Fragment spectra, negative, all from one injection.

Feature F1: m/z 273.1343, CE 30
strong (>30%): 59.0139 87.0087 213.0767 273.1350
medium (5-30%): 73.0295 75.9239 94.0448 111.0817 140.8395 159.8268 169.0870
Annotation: Composition C13H21O6-; not identified further. (p = 0.99). Eluted at 264 s.
Peak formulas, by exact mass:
273.1350 precursor
213.0767 C10H13O5- (loss of C3H8O)
169.0870 C9H13O3-
111.0817 C7H11O-
87.0087 C3H3O3-
73.0295 C3H5O2-
59.0139 C2H3O2-

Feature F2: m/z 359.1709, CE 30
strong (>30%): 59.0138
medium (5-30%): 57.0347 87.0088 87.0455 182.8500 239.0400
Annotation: Composition C17H27O8-; not identified further. (p = 0.99). Eluted at 263 s.
Peak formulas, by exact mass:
87.0455 C4H7O2-
87.0088 C3H3O3-
59.0138 C2H3O2-
57.0347 C3H5O-

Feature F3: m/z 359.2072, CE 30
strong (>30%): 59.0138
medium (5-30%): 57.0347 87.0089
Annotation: Composition C18H31O7-; not identified further. (p = 0.98). Eluted at 256 s.
Peak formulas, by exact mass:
87.0089 C3H3O3-
59.0138 C2H3O2-
57.0347 C3H5O-

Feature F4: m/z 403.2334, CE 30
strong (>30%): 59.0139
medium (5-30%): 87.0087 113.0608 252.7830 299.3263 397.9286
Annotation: Composition C20H35O8-; not identified further. (p = 0.97). Eluted at 258 s.
Peak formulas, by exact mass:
113.0608 C6H9O2-
87.0087 C3H3O3-
59.0139 C2H3O2-

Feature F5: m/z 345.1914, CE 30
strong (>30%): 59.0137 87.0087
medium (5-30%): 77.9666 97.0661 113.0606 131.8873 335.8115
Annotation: Composition C17H29O7-; not identified further. (p = 0.98). Eluted at 259 s.
Peak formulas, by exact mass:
113.0606 C6H9O2-
97.0661 C6H9O-
87.0087 C3H3O3-
59.0137 C2H3O2-

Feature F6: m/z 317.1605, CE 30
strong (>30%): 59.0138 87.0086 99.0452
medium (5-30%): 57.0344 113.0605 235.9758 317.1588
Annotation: Composition C15H25O7-; not identified further. (p = 0.92). Eluted at 255 s.
Peak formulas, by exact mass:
317.1588 precursor
113.0605 C6H9O2-
99.0452 C5H7O2-
87.0086 C3H3O3-
59.0138 C2H3O2-
57.0344 C3H5O-

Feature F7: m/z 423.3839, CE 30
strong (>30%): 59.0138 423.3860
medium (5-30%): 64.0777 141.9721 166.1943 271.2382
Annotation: Composition C27H51O3-; not identified further. (p = 0.90). Eluted at 258 s.
Peak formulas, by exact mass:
423.3860 precursor
59.0138 C2H3O2-

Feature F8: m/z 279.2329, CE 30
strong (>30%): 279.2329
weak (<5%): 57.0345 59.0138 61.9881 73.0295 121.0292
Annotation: Composition C18H31O2-; not identified further. (p = 0.90). Eluted at 264 s.
Peak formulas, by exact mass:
279.2329 precursor
73.0295 C3H5O2-
59.0138 C2H3O2-
57.0345 C3H5O-

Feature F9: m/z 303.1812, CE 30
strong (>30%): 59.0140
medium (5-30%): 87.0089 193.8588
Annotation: Composition C15H27O6-; not identified further. (p = 0.91). Eluted at 262 s.
Peak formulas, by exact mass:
87.0089 C3H3O3-
59.0140 C2H3O2-

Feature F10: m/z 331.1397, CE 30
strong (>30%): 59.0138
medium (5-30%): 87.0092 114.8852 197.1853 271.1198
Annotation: Composition C15H23O8-; not identified further. (p = 0.99). Eluted at 260 s.
Peak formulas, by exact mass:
87.0092 C3H3O3-
59.0138 C2H3O2-

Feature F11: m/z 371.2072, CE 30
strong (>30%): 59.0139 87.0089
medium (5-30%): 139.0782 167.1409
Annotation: Composition C19H31O7-; not identified further. (p = 0.93). Eluted at 257 s.
Peak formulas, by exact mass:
87.0089 C3H3O3-
59.0139 C2H3O2-

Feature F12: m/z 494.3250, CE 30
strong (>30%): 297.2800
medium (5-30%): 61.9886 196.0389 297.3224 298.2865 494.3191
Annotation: Fragments are those of a lysophosphatidylethanolamine. Mass fits LPE 19:0, C24H50NO7P, as [M-H]-. Eluted at 265 s.
Peak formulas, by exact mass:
297.2800 C19H37O2-
196.0389 C5H11NO5P-

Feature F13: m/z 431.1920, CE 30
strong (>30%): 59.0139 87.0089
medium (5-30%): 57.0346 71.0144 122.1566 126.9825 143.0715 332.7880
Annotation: Composition C20H31O10-; not identified further. (p = 0.95). Eluted at 255 s.
Peak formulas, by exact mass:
143.0715 C7H11O3-
87.0089 C3H3O3-
71.0144 C3H3O2-
59.0139 C2H3O2-
57.0346 C3H5O-

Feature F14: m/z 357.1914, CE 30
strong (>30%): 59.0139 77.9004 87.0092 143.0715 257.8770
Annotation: Composition C18H29O7-; not identified further. (p = 0.94). Eluted at 263 s.
Peak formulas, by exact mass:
143.0715 C7H11O3-
87.0092 C3H3O3-
59.0139 C2H3O2-

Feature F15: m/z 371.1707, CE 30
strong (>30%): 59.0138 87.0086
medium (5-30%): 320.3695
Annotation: Composition C18H27O8-; not identified further. (p = 0.96). Eluted at 260 s.
Peak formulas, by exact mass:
87.0086 C3H3O3-
59.0138 C2H3O2-

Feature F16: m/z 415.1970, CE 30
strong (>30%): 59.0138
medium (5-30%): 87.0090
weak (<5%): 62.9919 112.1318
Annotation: Composition C20H31O9-; not identified further. (p = 0.91). Eluted at 260 s.
Peak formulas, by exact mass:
87.0090 C3H3O3-
59.0138 C2H3O2-

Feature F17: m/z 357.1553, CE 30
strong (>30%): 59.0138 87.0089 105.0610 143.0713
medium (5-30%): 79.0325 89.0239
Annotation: Composition C17H25O8-; not identified further. (p = 0.96). Eluted at 262 s.
Peak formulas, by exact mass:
143.0713 C7H11O3-
89.0239 C3H5O3-
87.0089 C3H3O3-
59.0138 C2H3O2-

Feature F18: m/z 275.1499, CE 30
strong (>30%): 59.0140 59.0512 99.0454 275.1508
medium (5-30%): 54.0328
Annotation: Composition C13H23O6-; not identified further. (p = 0.90). Eluted at 265 s.
Peak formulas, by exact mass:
275.1508 precursor
99.0454 C5H7O2-
59.0512 C3H7O-
59.0140 C2H3O2-

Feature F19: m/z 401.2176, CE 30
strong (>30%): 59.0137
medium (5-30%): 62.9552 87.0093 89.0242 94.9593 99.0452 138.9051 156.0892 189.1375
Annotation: Composition C20H33O8-; not identified further. (p = 0.99). Eluted at 256 s.
Peak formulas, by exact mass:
99.0452 C5H7O2-
89.0242 C3H5O3-
87.0093 C3H3O3-
59.0137 C2H3O2-

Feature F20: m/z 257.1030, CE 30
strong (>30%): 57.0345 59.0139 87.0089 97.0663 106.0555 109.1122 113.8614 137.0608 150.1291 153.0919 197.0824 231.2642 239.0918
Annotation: Composition C12H17O6-; not identified further. (p = 0.99). Eluted at 264 s.
Peak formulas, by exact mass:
239.0918 C12H15O5- (loss of H2O)
197.0824 C10H13O4- (loss of C2H4O2)
153.0919 C9H13O2-
137.0608 C8H9O2-
97.0663 C6H9O-
87.0089 C3H3O3-
59.0139 C2H3O2-
57.0345 C3H5O-

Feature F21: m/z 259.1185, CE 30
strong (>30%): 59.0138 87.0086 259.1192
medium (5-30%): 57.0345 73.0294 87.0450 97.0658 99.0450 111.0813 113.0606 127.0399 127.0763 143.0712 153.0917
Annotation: Composition C12H19O6-; not identified further. (p = 0.99). Eluted at 261 s.
Peak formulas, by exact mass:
259.1192 precursor
153.0917 C9H13O2-
143.0712 C7H11O3-
127.0763 C7H11O2-
127.0399 C6H7O3-
113.0606 C6H9O2-
111.0813 C7H11O-
99.0450 C5H7O2-
97.0658 C6H9O-
87.0450 C4H7O2-
87.0086 C3H3O3-
73.0294 C3H5O2-
59.0138 C2H3O2-
57.0345 C3H5O-

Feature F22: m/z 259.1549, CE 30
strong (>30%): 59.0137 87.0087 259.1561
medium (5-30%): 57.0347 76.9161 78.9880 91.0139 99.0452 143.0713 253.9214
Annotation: Composition C13H23O5-; not identified further. (p = 1.00). Eluted at 257 s.
Peak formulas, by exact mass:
259.1561 precursor
143.0713 C7H11O3-
99.0452 C5H7O2-
87.0087 C3H3O3-
59.0137 C2H3O2-
57.0347 C3H5O-

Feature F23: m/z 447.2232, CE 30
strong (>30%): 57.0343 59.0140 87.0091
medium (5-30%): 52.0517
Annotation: Composition C21H35O10-; not identified further. Class: Prenol lipids. (p = 0.98). Eluted at 256 s.
Peak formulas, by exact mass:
87.0091 C3H3O3-
59.0140 C2H3O2-
57.0343 C3H5O-

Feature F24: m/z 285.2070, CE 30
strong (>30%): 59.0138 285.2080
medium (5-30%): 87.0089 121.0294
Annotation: Composition C16H29O4-; not identified further. (p = 1.00). Eluted at 262 s.
Peak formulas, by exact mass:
285.2080 precursor
121.0294 C7H5O2-
87.0089 C3H3O3-
59.0138 C2H3O2-

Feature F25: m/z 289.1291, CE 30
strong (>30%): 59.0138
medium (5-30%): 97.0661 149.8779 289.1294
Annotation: Composition C13H21O7-; not identified further. (p = 0.90). Eluted at 260 s.
Peak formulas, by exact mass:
289.1294 precursor
97.0661 C6H9O-
59.0138 C2H3O2-

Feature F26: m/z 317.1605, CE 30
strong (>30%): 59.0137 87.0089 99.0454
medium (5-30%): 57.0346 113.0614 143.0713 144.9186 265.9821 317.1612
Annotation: Composition C15H25O7-; not identified further. (p = 0.92). Eluted at 261 s.
Peak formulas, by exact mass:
317.1612 precursor
143.0713 C7H11O3-
113.0614 C6H9O2-
99.0454 C5H7O2-
87.0089 C3H3O3-
59.0137 C2H3O2-
57.0346 C3H5O-

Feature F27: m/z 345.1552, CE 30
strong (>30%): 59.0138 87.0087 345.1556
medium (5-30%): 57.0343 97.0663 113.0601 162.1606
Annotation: Composition C16H25O8-; not identified further. (p = 0.97). Eluted at 260 s.
Peak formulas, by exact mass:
345.1556 precursor
113.0601 C6H9O2-
97.0663 C6H9O-
87.0087 C3H3O3-
59.0138 C2H3O2-
57.0343 C3H5O-

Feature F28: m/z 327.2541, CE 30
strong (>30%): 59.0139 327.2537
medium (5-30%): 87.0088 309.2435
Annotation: Composition C19H35O4-; not identified further. (p = 0.99). Eluted at 257 s.
Peak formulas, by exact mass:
327.2537 precursor
309.2435 C19H33O3- (loss of H2O)
87.0088 C3H3O3-
59.0139 C2H3O2-

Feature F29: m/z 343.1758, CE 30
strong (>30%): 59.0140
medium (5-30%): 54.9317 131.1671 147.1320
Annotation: Composition C17H27O7-; not identified further. (p = 0.92). Eluted at 256 s.
Peak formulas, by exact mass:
59.0140 C2H3O2-

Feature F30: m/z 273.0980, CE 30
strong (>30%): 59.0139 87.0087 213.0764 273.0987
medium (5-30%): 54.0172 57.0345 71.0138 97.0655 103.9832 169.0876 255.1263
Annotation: Composition C12H17O7-; not identified further. (p = 0.99). Eluted at 262 s.
Peak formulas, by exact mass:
273.0987 precursor
213.0764 C10H13O5- (loss of C2H4O2)
169.0876 C9H13O3-
97.0655 C6H9O-
87.0087 C3H3O3-
71.0138 C3H3O2-
59.0139 C2H3O2-
57.0345 C3H5O-

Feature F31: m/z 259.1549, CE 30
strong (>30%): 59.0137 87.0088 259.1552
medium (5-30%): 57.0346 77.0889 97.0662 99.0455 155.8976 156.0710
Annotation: Composition C13H23O5-; not identified further. (p = 1.00). Eluted at 263 s.
Peak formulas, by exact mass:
259.1552 precursor
99.0455 C5H7O2-
97.0662 C6H9O-
87.0088 C3H3O3-
59.0137 C2H3O2-
57.0346 C3H5O-

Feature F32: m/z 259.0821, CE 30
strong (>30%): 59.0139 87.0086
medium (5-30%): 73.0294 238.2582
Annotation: Composition C11H15O7-; not identified further. (p = 0.99). Eluted at 260 s.
Peak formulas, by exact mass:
87.0086 C3H3O3-
73.0294 C3H5O2-
59.0139 C2H3O2-

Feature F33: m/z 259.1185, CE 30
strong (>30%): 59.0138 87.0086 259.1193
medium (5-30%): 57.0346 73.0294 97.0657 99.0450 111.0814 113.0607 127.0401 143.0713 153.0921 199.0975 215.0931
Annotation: Composition C12H19O6-; not identified further. (p = 1.00). Eluted at 255 s.
Peak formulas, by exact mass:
259.1193 precursor
215.0931 C10H15O5- (loss of C2H4O)
199.0975 C10H15O4- (loss of C2H4O2)
153.0921 C9H13O2-
143.0713 C7H11O3-
127.0401 C6H7O3-
113.0607 C6H9O2-
111.0814 C7H11O-
99.0450 C5H7O2-
97.0657 C6H9O-
87.0086 C3H3O3-
73.0294 C3H5O2-
59.0138 C2H3O2-
57.0346 C3H5O-

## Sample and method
Species: Caenorhabditis elegans
Mass spectrometer: Thermo Orbitrap ID-X Tribrid
Preparation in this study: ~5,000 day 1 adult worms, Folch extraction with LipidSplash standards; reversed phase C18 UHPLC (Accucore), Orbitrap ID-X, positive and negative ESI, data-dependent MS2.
Run details: time: day 1 adult; medium: NGM plates with OP50, 51 mM NaCl; genotype: osm-8(dr170) mutant; method: negative mode lipidomics, C18; material: whole worms (day 1 adults)
Dataset: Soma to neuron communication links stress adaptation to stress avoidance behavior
